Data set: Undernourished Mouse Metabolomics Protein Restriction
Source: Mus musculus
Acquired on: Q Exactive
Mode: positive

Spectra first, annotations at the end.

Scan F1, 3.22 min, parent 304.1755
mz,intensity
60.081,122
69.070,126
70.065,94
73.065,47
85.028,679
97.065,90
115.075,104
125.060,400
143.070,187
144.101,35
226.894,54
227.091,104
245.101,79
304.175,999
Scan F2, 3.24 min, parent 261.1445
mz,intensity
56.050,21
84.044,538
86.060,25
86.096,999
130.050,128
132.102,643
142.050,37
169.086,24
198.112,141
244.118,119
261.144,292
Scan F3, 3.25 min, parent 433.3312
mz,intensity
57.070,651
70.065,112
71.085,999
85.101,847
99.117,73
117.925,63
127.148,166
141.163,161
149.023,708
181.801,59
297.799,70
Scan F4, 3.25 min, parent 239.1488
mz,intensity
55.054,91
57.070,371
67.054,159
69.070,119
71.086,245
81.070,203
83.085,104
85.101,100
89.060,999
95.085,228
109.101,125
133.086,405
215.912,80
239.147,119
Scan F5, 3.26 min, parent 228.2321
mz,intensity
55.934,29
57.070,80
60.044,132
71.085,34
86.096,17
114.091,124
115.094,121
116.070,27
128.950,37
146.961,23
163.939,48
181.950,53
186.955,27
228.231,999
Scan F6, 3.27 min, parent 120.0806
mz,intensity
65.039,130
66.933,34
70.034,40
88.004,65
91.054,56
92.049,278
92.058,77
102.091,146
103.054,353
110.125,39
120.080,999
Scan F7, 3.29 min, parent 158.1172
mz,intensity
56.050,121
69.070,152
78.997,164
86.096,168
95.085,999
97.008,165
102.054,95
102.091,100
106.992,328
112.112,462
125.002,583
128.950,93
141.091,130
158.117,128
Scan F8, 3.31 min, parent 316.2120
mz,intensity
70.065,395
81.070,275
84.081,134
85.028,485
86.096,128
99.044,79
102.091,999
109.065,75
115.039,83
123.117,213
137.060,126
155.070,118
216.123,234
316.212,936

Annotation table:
F1 (304.1755): CAR 7:1;O2, C14H25NO6, [M+H]+; acylcarnitine by its class-specific fragments.
Peaks: 60.081 C3H10N+; 69.070 C5H9+; 70.065 C4H8N+; 73.065 C4H9O+; 85.028 C4H5O2+; 97.065 C6H9O+; 115.075 C6H11O2+; 125.060 C7H9O2+; 143.070 C7H11O3+; 144.101 C7H14NO2+; 227.091 C11H15O5+ (C3H11NO lost); 245.101 C11H17O6+ (C3H9N lost); 304.175 C14H26NO6+ precursor
F2 (261.1445): Putatively gamma-Glutamylleucine (C11H20N2O5, [M+H]+): CC(C)CC(NC(=O)CCC(N)C(=O)O)C(=O)O Isomers are not excluded. Compound class: Carboxylic acids and derivatives.
Peaks: 56.050 C3H6N+; 84.044 C4H6NO+; 86.060 C4H8NO+; 86.096 C5H12N+; 130.050 C5H8NO3+; 132.102 C6H14NO2+; 142.050 C6H8NO3+; 169.086 C9H13O3+ (C2H8N2O2 lost); 198.112 C10H16NO3+ (CH5NO2 lost); 244.118 C11H18NO5+ (NH3 lost); 261.144 C11H21N2O5+ precursor
F3 (433.3312): Formula C27H44O4 ([M+H]+), rings plus double bonds: 6. No structure assigned.
Peaks: 57.070 C4H9+; 71.085 C5H11+; 85.101 C6H13+; 99.117 C7H15+; 127.148 C9H19+; 141.163 C10H21+; 149.023 C8H5O3+
F4 (239.1488): Ion formula C10H23O6+; adduct and structure open.
Peaks: 55.054 C4H7+; 57.070 C4H9+; 67.054 C5H7+; 69.070 C5H9+; 71.086 C5H11+; 81.070 C6H9+; 83.085 C6H11+; 85.101 C6H13+; 89.060 C4H9O2+; 95.085 C7H11+; 109.101 C8H13+; 133.086 C6H13O3+; 239.147 C10H23O6+ precursor
Structure candidates for C10H22O6 [M+H]+, most likely first: pentaethylene glycol, OCCOCCOCCOCCOCCO (30%); not listed (70%)
F5 (228.2321): Likely formula C14H29NO ([M+H]+, ion C14H30NO+).
Peaks: 57.070 C4H9+; 60.044 C2H6NO+; 71.085 C5H11+; 86.096 C5H12N+; 114.091 C6H12NO+; 228.231 C14H30NO+ precursor
Structure candidates for C14H29NO [M+H]+, most likely first: N-dodecylacetamide, CCCCCCCCCCCCNC(C)=O (41%); not listed (59%)
F6 (120.0806): Ion formula C8H10N+; adduct and structure open.
Peaks: 65.039 C5H5+ (C3H5N lost); 91.054 C7H7+ (CH3N lost); 92.049 C6H6N+ (C2H4 lost); 103.054 C8H7+ (NH3 lost); 120.080 C8H10N+ precursor
F7 (158.1172): Ion formula C8H16NO2+; adduct and structure open.
Peaks: 56.050 C3H6N+; 69.070 C5H9+ (C3H7NO2 lost); 86.096 C5H12N+ (C3H4O2 lost); 95.085 C7H11+ (CH5NO2 lost); 102.054 C4H8NO2+ (C4H8 lost); 102.091 C5H12NO+ (C3H4O lost); 112.112 C7H14N+ (CH2O2 lost); 141.091 C8H13O2+ (NH3 lost); 158.117 C8H16NO2+ precursor
Structure candidates for C8H15NO2 [M+H]+, most likely first: 2-aminooct-4-enoic acid, CCCC=CCC(N)C(=O)O (12%); 2-amino-6-methylhept-5-enoic acid, CC(C)=CCCC(N)C(=O)O (3%); not listed (85%)
F8 (316.2120): Level 3: CAR 9:1;O | C16H29NO5 | [M+H]+.
Peaks: 70.065 C4H8N+; 81.070 C6H9+; 84.081 C5H10N+; 85.028 C4H5O2+; 86.096 C5H12N+; 99.044 C5H7O2+; 102.091 C5H12NO+; 109.065 C7H9O+; 115.039 C5H7O3+; 123.117 C9H15+; 137.060 C8H9O2+; 155.070 C8H11O3+; 216.123 C10H18NO4+; 316.212 C16H30NO5+ precursor
